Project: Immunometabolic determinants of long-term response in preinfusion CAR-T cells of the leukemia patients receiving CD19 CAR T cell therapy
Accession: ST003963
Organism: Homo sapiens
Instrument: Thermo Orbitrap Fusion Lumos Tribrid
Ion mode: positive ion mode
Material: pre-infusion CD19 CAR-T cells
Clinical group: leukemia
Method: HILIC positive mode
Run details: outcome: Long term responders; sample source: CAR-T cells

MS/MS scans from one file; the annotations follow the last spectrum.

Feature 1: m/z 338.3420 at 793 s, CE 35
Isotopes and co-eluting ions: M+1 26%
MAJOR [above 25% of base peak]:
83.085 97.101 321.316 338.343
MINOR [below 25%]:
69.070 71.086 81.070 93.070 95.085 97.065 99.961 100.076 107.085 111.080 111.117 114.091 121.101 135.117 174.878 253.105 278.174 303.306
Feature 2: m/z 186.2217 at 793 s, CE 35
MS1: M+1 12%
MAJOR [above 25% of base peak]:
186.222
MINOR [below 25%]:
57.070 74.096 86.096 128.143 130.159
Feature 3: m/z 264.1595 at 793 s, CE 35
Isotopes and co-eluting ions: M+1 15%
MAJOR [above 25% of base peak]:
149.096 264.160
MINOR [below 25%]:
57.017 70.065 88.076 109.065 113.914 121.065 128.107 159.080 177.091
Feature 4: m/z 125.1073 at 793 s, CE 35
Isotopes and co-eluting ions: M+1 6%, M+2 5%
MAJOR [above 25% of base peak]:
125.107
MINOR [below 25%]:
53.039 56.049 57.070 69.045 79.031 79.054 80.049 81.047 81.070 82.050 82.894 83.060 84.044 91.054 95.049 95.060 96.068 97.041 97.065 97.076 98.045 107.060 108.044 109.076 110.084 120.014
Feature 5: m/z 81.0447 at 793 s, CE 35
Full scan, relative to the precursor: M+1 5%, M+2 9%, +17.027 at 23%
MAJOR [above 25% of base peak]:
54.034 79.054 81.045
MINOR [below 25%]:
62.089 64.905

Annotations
1 (338.3420): Main product ions: 97.101 C7H13+, 83.085 C6H11+. C22H43NO, [M+H]+: FA 22:1 amide or an isomer (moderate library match). (fatty acid amide)
2 (186.2217): Neutral losses: C4H8 (butene) to 130.159. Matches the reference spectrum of Tributylamine. Formula C12H27N, ion [M+H]+, structure CCCCN(CCCC)CCCC.
3 (264.1595): Ion formula C15H22NO3+; adduct and structure open. Class: Organooxygen compounds.
4 (125.1073): Fragment formulas: 109.076 C6H9N2+, 69.045 C3H5N2+. Ion formula C7H13N2+; adduct and structure open.
5 (81.0447): Likely formula C4H4N2 ([M+H]+, ion C4H5N2+).
Candidates, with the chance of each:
- 0.44 Pyrazine, c1cnccn1 as [M+H]+
- 0.21 Pyrimidine, c1cncnc1 as [M+H]+
- 0.09 Pyridazine, c1ccnnc1 as [M+H]+
- 0.03 1H-imidazol-5-ylmethanol, OCc1cnc[nH]1 as [M+H-H2O]+
- 0.23 other
